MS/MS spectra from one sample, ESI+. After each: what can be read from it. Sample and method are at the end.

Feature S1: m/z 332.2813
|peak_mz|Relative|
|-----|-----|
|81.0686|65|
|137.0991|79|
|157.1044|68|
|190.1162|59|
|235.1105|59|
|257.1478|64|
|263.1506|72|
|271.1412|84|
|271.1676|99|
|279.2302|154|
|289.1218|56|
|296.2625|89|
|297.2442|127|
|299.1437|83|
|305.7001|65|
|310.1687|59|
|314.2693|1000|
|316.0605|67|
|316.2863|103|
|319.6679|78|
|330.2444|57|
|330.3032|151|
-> The ion is C18H38NO4+. (p = 0.92). Elutes at 300 s.
Assigned peaks: 279.2302: C18H31O2+ (2 H2O + NH3 lost); 314.2693: C18H36NO3+ (H2O lost)

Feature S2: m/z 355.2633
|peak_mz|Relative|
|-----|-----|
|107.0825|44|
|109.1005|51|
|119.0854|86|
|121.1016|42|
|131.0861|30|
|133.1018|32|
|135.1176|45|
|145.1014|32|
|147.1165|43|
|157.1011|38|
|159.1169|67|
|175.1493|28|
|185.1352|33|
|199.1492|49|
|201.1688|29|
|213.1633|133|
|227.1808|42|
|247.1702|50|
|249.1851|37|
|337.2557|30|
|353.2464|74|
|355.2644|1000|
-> The ion is C24H35O2+. Likely class: Steroids and steroid derivatives. (p = 1.00). Elutes at 279 s.
Assigned peaks: 109.1005: C8H13+; 119.0854: C9H11+; 121.1016: C9H13+; 131.0861: C10H11+; 133.1018: C10H13+; 135.1176: C10H15+; 145.1014: C11H13+; 147.1165: C11H15+; 157.1011: C12H13+ (C12H22O2 lost); 159.1169: C12H15+ (C12H20O2 lost); 213.1633: C16H21+ (C8H14O2 lost); 247.1702: C16H23O2+ (C8H12 lost); 249.1851: C16H25O2+ (C8H10 lost); 355.2644: C24H35O2+ (precursor)

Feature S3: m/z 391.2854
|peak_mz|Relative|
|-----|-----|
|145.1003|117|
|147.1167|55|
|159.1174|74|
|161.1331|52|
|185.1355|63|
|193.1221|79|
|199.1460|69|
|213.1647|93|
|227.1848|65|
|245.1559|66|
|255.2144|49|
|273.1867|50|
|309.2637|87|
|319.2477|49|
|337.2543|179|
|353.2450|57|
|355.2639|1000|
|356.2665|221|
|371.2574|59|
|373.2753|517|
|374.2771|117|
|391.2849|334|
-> The ion is C24H39O4+. Likely class: Steroids and steroid derivatives. (p = 1.00). Elutes at 281 s.
Assigned peaks: 145.1003: C11H13+; 147.1167: C11H15+; 159.1174: C12H15+; 161.1331: C12H17+; 193.1221: C12H17O2+ (C12H22O2 lost); 213.1647: C16H21+ (C8H18O4 lost); 337.2543: C24H33O+ (3 H2O lost); 355.2639: C24H35O2+ (2 H2O lost); 373.2753: C24H37O3+ (H2O lost); 391.2849: C24H39O4+ (precursor)

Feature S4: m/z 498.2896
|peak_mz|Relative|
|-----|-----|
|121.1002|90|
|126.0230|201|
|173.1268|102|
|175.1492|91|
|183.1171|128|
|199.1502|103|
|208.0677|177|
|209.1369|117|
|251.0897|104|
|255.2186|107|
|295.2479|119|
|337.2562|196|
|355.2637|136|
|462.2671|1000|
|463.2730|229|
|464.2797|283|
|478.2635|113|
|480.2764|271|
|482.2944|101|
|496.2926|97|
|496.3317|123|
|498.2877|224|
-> The ion is C26H44NO6S+. Likely class: Steroids and steroid derivatives. (p = 1.00). Elutes at 276 s.
Assigned peaks: 121.1002: C9H13+; 183.1171: C14H15+; 199.1502: C12H23S+; 209.1369: C13H21S+; 251.0897: C17H15S+; 337.2562: C21H37OS+ (C5H7NO5 lost); 355.2637: C24H35O2+ (C2H9NO4S lost); 462.2671: C26H40NO4S+ (2 H2O lost); 480.2764: C26H42NO5S+ (H2O lost); 498.2877: C26H44NO6S+ (precursor)

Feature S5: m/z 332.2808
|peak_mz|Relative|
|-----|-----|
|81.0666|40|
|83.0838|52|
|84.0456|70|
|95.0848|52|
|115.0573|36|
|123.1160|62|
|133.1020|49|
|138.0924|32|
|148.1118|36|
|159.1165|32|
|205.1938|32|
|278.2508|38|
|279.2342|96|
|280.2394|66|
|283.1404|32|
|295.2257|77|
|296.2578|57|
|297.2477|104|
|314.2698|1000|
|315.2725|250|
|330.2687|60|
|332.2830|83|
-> The ion is C18H38NO4+. (p = 0.96). Elutes at 310 s.
Assigned peaks: 95.0848: C7H11+; 123.1160: C9H15+; 133.1020: C10H13+ (C8H25NO4 lost); 296.2578: C18H34NO2+ (2 H2O lost); 314.2698: C18H36NO3+ (H2O lost); 332.2830: C18H38NO4+ (precursor)

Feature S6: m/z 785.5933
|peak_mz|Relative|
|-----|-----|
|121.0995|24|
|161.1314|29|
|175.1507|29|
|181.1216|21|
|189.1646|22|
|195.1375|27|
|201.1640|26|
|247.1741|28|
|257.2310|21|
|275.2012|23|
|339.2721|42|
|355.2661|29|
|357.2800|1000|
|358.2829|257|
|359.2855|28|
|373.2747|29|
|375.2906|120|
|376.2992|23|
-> The ion is C48H81O8+. Likely class: Steroids and steroid derivatives. (p = 1.00). Elutes at 354 s.
Chance of each structure for C24H40O4 [2M+H]+: ChenoDeoxyCholic acid, CC(CCC(=O)O)C1CCC2C3C(O)CC4CC(O)CCC4(C)C3CCC12C, p=30%; Hyodeoxycholic acid, CC(CCC(=O)O)C1CCC2C3CC(O)C4CC(O)CCC4(C)C3CCC12C, p=6%; none of these, p=64%
Assigned peaks: 357.2800: C24H37O2+; 375.2906: C24H39O3+

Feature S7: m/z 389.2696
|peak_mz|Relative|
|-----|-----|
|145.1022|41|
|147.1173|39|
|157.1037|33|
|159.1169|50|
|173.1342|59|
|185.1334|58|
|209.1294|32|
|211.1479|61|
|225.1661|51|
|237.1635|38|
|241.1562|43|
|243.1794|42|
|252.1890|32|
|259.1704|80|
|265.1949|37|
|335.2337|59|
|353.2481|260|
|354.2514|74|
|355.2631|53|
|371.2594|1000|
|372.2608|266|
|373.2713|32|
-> The ion is C24H37O4+. Likely class: Steroids and steroid derivatives. (p = 1.00). Elutes at 278 s.
Chance of each structure: 3beta-Hydroxy-11-oxo-5beta-chol-8-en-24-oic Acid, CC(CCC(=O)O)C1CCC2C3=C(C(=O)CC21C)C1(C)CCC(O)CC1CC3 as [M+H]+, p=4%; 3,12-Diketocholanic acid, CC(CCC(=O)O)C1CCC2C3CCC4CC(=O)CCC4(C)C3CC(=O)C12C as [M+H]+, p=4%; 3beta,7alpha,12alpha-Trihydroxychol-5-en-24-oic Acid, CC(CCC(=O)O)C1CCC2C3C(O)C=C4CC(O)CCC4(C)C3CC(O)C12C as [M+H-H2O]+, p=3%; none of these, p=89%
Assigned peaks: 159.1169: C12H15+; 185.1334: C14H17+; 211.1479: C16H19+ (C8H18O4 lost); 259.1704: C17H23O2+ (C7H14O2 lost); 353.2481: C24H33O2+ (2 H2O lost); 371.2594: C24H35O3+ (H2O lost)

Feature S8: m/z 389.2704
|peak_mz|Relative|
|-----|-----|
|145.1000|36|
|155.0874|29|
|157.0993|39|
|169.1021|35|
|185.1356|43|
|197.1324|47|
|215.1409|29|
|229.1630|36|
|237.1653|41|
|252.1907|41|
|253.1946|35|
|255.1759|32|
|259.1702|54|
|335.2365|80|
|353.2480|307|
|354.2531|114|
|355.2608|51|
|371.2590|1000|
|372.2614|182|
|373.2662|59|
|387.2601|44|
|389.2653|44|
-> The ion is C24H37O4+. Likely class: Steroids and steroid derivatives. (p = 1.00). Elutes at 277 s.
Chance of each structure: 3beta-Hydroxy-11-oxo-5beta-chol-8-en-24-oic Acid, CC(CCC(=O)O)C1CCC2C3=C(C(=O)CC21C)C1(C)CCC(O)CC1CC3 as [M+H]+, p=4%; 3,12-Diketocholanic acid, CC(CCC(=O)O)C1CCC2C3CCC4CC(=O)CCC4(C)C3CC(=O)C12C as [M+H]+, p=4%; 3beta,7alpha,12alpha-Trihydroxychol-5-en-24-oic Acid, CC(CCC(=O)O)C1CCC2C3C(O)C=C4CC(O)CCC4(C)C3CC(O)C12C as [M+H-H2O]+, p=3%; none of these, p=89%
Assigned peaks: 197.1324: C15H17+ (C9H20O4 lost); 259.1702: C17H23O2+ (C7H14O2 lost); 335.2365: C24H31O+ (3 H2O lost); 353.2480: C24H33O2+ (2 H2O lost); 371.2590: C24H35O3+ (H2O lost)

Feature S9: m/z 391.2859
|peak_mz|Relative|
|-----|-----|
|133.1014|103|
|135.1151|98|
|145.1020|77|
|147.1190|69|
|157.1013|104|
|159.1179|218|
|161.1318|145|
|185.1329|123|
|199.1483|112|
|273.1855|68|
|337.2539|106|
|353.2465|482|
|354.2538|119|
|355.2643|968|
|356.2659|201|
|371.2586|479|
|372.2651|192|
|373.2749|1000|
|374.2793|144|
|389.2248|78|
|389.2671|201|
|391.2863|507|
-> The ion is C24H39O4+. Likely class: Steroids and steroid derivatives. (p = 1.00). Elutes at 325 s.
Assigned peaks: 133.1014: C10H13+; 145.1020: C11H13+; 157.1013: C12H13+; 161.1318: C12H17+; 185.1329: C14H17+; 199.1483: C15H19+ (C9H20O4 lost); 273.1855: C18H25O2+ (C6H14O2 lost); 337.2539: C24H33O+ (3 H2O lost); 354.2538: C24H34O2+•; 355.2643: C24H35O2+ (2 H2O lost); 372.2651: C24H36O3+•; 373.2749: C24H37O3+ (H2O lost); 391.2863: C24H39O4+ (precursor)

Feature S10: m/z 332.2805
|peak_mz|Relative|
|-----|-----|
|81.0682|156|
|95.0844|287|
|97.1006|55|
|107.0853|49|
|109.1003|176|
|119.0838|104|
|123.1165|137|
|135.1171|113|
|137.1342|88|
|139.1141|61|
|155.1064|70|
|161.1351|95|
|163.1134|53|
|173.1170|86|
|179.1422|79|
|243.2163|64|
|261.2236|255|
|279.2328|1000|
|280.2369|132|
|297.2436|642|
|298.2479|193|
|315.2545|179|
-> Likely formula C18H34O4 ([M+NH4]+, ion C18H38NO4+). (p = 0.96). Elutes at 371 s.
Assigned peaks: 97.1006: C7H13+; 107.0853: C8H11+; 109.1003: C8H13+; 123.1165: C9H15+; 135.1171: C10H15+ (C8H23NO4 lost); 155.1064: C9H15O2+ (C9H23NO2 lost); 173.1170: C9H17O3+ (C9H21NO lost); 179.1422: C12H19O+ (C6H19NO3 lost); 279.2328: C18H31O2+ (2 H2O + NH3 lost); 297.2436: C18H33O3+ (H2O + NH3 lost); 315.2545: C18H35O4+ (NH3 lost)

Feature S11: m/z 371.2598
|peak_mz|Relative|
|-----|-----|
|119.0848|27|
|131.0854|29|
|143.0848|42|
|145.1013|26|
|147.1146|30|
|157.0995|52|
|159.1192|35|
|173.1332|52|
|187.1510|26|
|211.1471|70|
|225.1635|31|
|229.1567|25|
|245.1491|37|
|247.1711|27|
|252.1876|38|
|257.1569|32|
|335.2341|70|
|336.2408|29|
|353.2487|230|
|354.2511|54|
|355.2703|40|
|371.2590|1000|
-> The ion is C24H35O3+. (p = 1.00). Elutes at 277 s.
Assigned peaks: 119.0848: C9H11+; 131.0854: C10H11+; 143.0848: C11H11+; 145.1013: C11H13+; 173.1332: C13H17+ (C11H18O3 lost); 211.1471: C16H19+ (C8H16O3 lost); 225.1635: C17H21+ (C7H14O3 lost); 252.1876: C19H24+•; 353.2487: C24H33O2+ (H2O lost); 371.2590: C24H35O3+ (precursor)

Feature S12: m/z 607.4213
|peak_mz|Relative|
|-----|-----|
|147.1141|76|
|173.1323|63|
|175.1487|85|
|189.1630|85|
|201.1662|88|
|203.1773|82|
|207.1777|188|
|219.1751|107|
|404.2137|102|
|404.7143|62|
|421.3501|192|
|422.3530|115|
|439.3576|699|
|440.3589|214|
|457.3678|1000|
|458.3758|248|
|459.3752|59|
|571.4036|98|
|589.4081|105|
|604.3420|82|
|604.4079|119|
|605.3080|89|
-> Likely formula C35H58O8 ([M+H]+, ion C35H59O8+). Likely class: Prenol lipids. (p = 0.90). Elutes at 332 s.
Assigned peaks: 173.1323: C13H17+; 175.1487: C13H19+; 189.1630: C14H21+; 219.1751: C15H23O+; 421.3501: C23H49O6+ (C12H10O2 lost); 422.3530: C30H46O+•; 439.3576: C30H47O2+ (C5H12O6 lost); 457.3678: C30H49O3+ (C5H10O5 lost); 458.3758: C30H50O3+•; 589.4081: C35H57O7+ (H2O lost)

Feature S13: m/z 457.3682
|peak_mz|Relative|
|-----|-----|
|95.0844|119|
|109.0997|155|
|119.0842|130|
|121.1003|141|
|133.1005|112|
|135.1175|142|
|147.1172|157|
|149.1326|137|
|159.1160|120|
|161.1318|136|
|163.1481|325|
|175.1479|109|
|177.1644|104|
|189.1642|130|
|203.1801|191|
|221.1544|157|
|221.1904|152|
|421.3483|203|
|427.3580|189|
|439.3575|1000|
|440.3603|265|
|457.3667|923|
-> Likely formula C30H48O3 ([M+H]+, ion C30H49O3+). (p = 0.86). Elutes at 370 s.
Assigned peaks: 121.1003: C9H13+; 133.1005: C10H13+; 135.1175: C10H15+; 147.1172: C11H15+; 149.1326: C11H17+; 159.1160: C12H15+; 161.1318: C12H17+; 163.1481: C12H19+; 175.1479: C13H19+; 177.1644: C13H21+; 189.1642: C14H21+; 203.1801: C15H23+; 221.1544: C14H21O2+; 221.1904: C15H25O+; 421.3483: C30H45O+ (2 H2O lost); 427.3580: C29H47O2+ (CH2O lost); 439.3575: C30H47O2+ (H2O lost); 457.3667: C30H49O3+ (precursor)

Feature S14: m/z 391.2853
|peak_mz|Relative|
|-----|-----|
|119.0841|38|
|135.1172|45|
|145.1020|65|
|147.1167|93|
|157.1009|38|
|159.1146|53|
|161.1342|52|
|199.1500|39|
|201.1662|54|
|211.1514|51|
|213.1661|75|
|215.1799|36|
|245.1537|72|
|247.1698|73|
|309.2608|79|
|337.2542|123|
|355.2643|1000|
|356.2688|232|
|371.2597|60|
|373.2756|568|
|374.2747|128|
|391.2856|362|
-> The ion is C24H39O4+. Likely class: Steroids and steroid derivatives. (p = 1.00). Elutes at 282 s.
Assigned peaks: 135.1172: C10H15+; 145.1020: C11H13+; 147.1167: C11H15+; 245.1537: C16H21O2+ (C8H18O2 lost); 247.1698: C16H23O2+ (C8H16O2 lost); 337.2542: C24H33O+ (3 H2O lost); 355.2643: C24H35O2+ (2 H2O lost); 373.2756: C24H37O3+ (H2O lost); 391.2856: C24H39O4+ (precursor)

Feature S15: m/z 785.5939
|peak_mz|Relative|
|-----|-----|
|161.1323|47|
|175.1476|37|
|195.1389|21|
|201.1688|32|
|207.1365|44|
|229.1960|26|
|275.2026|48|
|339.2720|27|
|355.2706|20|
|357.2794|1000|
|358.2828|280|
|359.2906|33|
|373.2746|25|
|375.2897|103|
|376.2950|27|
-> The ion is C48H81O8+. Likely class: Steroids and steroid derivatives. (p = 1.00). Elutes at 355 s.
Chance of each structure for C24H40O4 [2M+H]+: ChenoDeoxyCholic acid, CC(CCC(=O)O)C1CCC2C3C(O)CC4CC(O)CCC4(C)C3CCC12C, p=30%; Hyodeoxycholic acid, CC(CCC(=O)O)C1CCC2C3CC(O)C4CC(O)CCC4(C)C3CCC12C, p=6%; none of these, p=64%
Assigned peaks: 161.1323: C12H17+; 357.2794: C24H37O2+; 375.2897: C24H39O3+

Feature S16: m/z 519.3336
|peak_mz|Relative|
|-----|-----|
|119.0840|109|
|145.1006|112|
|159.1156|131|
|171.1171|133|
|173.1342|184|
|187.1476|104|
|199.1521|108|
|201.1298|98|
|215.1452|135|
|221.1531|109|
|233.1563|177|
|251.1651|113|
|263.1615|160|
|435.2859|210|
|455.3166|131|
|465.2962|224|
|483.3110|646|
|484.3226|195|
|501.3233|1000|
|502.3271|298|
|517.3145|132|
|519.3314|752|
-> The ion is C30H47O7+. (p = 0.97). Elutes at 294 s.
Chance of each structure for C30H46O7 [M+H]+: CC1(C)CCC2(C(=O)O)CCC3(C)C(=CC(=O)C4C5(C)CC(O)C(O)C(C)(CO)C5CCC43C)C2C1O, p=9%; Ganoderic Acid C2, CC(CC(=O)CC(C)C1CC(O)C2(C)C3=C(C(=O)CC12C)C1(C)CCC(O)C(C)(C)C1CC3O)C(=O)O, p=7%; none of these, p=84%
Assigned peaks: 145.1006: C11H13+; 171.1171: C13H15+; 187.1476: C14H19+; 221.1531: C14H21O2+; 251.1651: C15H23O3+; 455.3166: C29H43O4+ (CH2O2 + H2O lost); 483.3110: C30H43O5+ (2 H2O lost); 501.3233: C30H45O6+ (H2O lost); 519.3314: C30H47O7+ (precursor)

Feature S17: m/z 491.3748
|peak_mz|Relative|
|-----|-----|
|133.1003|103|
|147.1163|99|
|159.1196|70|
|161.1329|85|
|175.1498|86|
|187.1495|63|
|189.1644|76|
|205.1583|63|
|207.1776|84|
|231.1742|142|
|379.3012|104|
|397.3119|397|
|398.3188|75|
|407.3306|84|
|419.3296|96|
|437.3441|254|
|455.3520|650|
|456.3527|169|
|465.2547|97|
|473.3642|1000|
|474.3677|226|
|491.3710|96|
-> The ion is C30H51O5+. (p = 1.00). Elutes at 346 s.
Assigned peaks: 133.1003: C10H13+; 147.1163: C11H15+; 161.1329: C12H17+; 189.1644: C14H21+; 205.1583: C14H21O+; 231.1742: C16H23O+; 379.3012: C27H39O+ (C3H12O4 lost); 397.3119: C27H41O2+ (C3H10O3 lost); 407.3306: C29H43O+ (CH8O4 lost); 419.3296: C30H43O+ (H8O4 lost); 455.3520: C30H47O3+ (2 H2O lost); 473.3642: C30H49O4+ (H2O lost); 491.3710: C30H51O5+ (precursor)

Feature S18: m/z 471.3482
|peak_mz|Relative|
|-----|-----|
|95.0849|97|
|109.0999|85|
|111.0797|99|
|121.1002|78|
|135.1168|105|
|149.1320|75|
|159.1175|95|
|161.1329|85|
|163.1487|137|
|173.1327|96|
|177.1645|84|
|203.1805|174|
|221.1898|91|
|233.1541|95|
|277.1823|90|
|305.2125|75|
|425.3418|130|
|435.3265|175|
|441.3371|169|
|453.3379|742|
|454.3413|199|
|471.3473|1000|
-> The ion is C30H47O4+. (p = 1.00). Elutes at 368 s.
Assigned peaks: 95.0849: C7H11+; 111.0797: C7H11O+; 121.1002: C9H13+; 135.1168: C10H15+; 149.1320: C11H17+; 159.1175: C12H15+; 161.1329: C12H17+; 163.1487: C12H19+; 173.1327: C13H17+; 177.1645: C13H21+; 203.1805: C15H23+; 221.1898: C15H25O+; 233.1541: C15H21O2+; 305.2125: C19H29O3+ (C11H18O lost); 425.3418: C29H45O2+ (CH2O2 lost); 435.3265: C30H43O2+ (2 H2O lost); 441.3371: C29H45O3+ (CH2O lost); 453.3379: C30H45O3+ (H2O lost); 471.3473: C30H47O4+ (precursor)

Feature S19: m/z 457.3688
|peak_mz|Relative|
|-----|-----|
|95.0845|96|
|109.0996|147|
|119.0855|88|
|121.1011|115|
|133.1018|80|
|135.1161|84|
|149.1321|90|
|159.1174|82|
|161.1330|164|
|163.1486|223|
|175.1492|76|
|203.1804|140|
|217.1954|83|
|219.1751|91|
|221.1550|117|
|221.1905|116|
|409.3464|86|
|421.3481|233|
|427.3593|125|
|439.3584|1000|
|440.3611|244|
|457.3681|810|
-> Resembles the [M+H]+ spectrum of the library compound (CC(=CCCC(CO)C1CCC2(C)C3=C(CCC12C)C1(C)CCC(=O)C(C)(C)C1CC3)C(=O)O, m/z 471.3469); the precursor differs by +H2 -O. Ion C30H49O3+, neutral C30H48O3. The scaffold is a hypothesis. Elutes at 367 s.
Assigned peaks: 95.0845: C7H11+; 119.0855: C9H11+; 121.1011: C9H13+; 133.1018: C10H13+; 135.1161: C10H15+; 149.1321: C11H17+; 159.1174: C12H15+; 161.1330: C12H17+; 163.1486: C12H19+; 203.1804: C15H23+; 217.1954: C16H25+; 219.1751: C15H23O+; 221.1905: C15H25O+; 421.3481: C30H45O+ (2 H2O lost); 439.3584: C30H47O2+ (H2O lost); 457.3681: C30H49O3+ (precursor)

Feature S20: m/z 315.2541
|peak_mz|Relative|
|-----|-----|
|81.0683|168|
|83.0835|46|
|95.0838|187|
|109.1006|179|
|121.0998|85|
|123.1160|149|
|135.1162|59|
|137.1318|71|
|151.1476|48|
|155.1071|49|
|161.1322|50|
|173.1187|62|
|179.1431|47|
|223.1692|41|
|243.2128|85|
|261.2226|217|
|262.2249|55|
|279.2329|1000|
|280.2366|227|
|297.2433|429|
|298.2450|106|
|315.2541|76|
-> The ion is C18H35O4+. (p = 1.00). Elutes at 371 s.
Assigned peaks: 109.1006: C8H13+; 123.1160: C9H15+ (C9H20O4 lost); 135.1162: C10H15+ (C8H20O4 lost); 137.1318: C10H17+ (C8H18O4 lost); 151.1476: C11H19+ (C7H16O4 lost); 155.1071: C9H15O2+ (C9H20O2 lost); 161.1322: C12H17+ (C6H18O4 lost); 261.2226: C18H29O+ (3 H2O lost); 279.2329: C18H31O2+ (2 H2O lost); 297.2433: C18H33O3+ (H2O lost); 315.2541: C18H35O4+ (precursor)

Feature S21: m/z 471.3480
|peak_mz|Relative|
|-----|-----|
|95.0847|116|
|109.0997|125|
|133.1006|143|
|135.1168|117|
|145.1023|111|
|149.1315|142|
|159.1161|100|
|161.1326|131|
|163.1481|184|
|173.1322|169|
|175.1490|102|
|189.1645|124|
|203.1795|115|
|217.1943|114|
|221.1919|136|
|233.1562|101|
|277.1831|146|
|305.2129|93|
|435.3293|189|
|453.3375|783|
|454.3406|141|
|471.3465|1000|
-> The ion is C30H47O4+. (p = 1.00). Elutes at 366 s.
Assigned peaks: 95.0847: C7H11+; 133.1006: C10H13+; 135.1168: C10H15+; 149.1315: C11H17+; 159.1161: C12H15+; 161.1326: C12H17+; 163.1481: C12H19+; 173.1322: C13H17+; 175.1490: C13H19+; 189.1645: C14H21+; 203.1795: C15H23+; 217.1943: C16H25+; 453.3375: C30H45O3+ (H2O lost); 471.3465: C30H47O4+ (precursor)

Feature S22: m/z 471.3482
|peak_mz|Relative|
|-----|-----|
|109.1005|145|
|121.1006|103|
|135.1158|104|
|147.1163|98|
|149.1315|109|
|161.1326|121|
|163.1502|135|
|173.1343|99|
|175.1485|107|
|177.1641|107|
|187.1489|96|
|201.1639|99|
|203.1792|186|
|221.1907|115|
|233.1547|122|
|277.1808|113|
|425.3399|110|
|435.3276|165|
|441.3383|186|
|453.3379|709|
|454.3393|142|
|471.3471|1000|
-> Likely formula C30H46O4 ([M+H]+, ion C30H47O4+). (p = 0.90). Elutes at 367 s.
Assigned peaks: 109.1005: C8H13+; 121.1006: C9H13+; 135.1158: C10H15+; 147.1163: C11H15+; 149.1315: C11H17+; 161.1326: C12H17+; 175.1485: C13H19+; 177.1641: C13H21+; 187.1489: C14H19+; 201.1639: C15H21+; 203.1792: C15H23+; 221.1907: C15H25O+; 233.1547: C15H21O2+; 277.1808: C17H25O3+ (C13H22O lost); 425.3399: C29H45O2+ (CH2O2 lost); 435.3276: C30H43O2+ (2 H2O lost); 441.3383: C29H45O3+ (CH2O lost); 453.3379: C30H45O3+ (H2O lost); 471.3471: C30H47O4+ (precursor)

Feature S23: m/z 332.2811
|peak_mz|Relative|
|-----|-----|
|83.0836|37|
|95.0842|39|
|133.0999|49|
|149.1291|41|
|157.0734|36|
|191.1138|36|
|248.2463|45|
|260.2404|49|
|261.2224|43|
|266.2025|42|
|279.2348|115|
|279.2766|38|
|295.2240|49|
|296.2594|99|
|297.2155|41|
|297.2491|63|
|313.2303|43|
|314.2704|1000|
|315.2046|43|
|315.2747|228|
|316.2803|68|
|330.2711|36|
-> The ion is C18H38NO4+. (p = 0.93). Elutes at 308 s.
Assigned peaks: 261.2224: C18H29O+ (H9NO3 lost); 296.2594: C18H34NO2+ (2 H2O lost); 314.2704: C18H36NO3+ (H2O lost)

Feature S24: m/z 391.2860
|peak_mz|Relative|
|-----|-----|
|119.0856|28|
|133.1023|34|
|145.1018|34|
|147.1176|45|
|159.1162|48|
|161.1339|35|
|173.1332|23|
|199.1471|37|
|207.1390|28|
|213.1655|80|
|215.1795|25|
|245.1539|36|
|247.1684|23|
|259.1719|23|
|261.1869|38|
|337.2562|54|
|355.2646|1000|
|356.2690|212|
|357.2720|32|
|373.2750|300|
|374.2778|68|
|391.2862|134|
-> Level 2: cholic acid | C24H40O5 | [M+H-H2O]+ | C1C2C(C(O)CC3CC(O)CCC32C)C2CCC(C(C)CCC(=O)O)C2(C)C1O Ambiguous: CC(CCC(=O)O)C1CCC2(O)C3C(O)CC4CC(O)CCC4(C)C3CCC12C fits too. Class: Lipids and lipid-like molecules / Steroids and steroid derivatives. Elutes at 343 s.
Assigned peaks: 119.0856: C9H11+; 145.1018: C11H13+; 147.1176: C11H15+; 159.1162: C12H15+; 173.1332: C13H17+; 199.1471: C15H19+ (C9H20O4 lost); 207.1390: C13H19O2+ (C11H20O2 lost); 215.1795: C16H23+ (C8H16O4 lost); 245.1539: C16H21O2+ (C8H18O2 lost); 247.1684: C16H23O2+ (C8H16O2 lost); 355.2646: C24H35O2+ (2 H2O lost); 373.2750: C24H37O3+ (H2O lost); 391.2862: C24H39O4+ (precursor)

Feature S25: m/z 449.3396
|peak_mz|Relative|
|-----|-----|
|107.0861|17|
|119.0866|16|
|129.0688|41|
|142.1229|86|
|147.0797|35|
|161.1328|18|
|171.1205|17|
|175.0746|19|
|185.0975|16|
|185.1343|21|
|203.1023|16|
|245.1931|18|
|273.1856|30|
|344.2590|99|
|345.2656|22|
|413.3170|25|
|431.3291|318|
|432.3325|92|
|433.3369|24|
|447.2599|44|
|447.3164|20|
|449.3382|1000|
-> Best ion formula, uncertain: C26H45N2O4+. (p = 0.80). Elutes at 325 s.
Assigned peaks: 107.0861: C8H11+; 142.1229: C8H16NO+; 147.0797: C10H11O+; 161.1328: C12H17+; 175.0746: C11H11O2+; 203.1023: C8H15N2O4+; 273.1856: C18H25O2+ (C8H20N2O2 lost); 344.2590: C22H34NO2+ (C4H11NO2 lost); 413.3170: C26H41N2O2+ (2 H2O lost); 431.3291: C26H43N2O3+ (H2O lost); 449.3382: C26H45N2O4+ (precursor)

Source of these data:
Source: Mus musculus
Instrument: maXis
Preparation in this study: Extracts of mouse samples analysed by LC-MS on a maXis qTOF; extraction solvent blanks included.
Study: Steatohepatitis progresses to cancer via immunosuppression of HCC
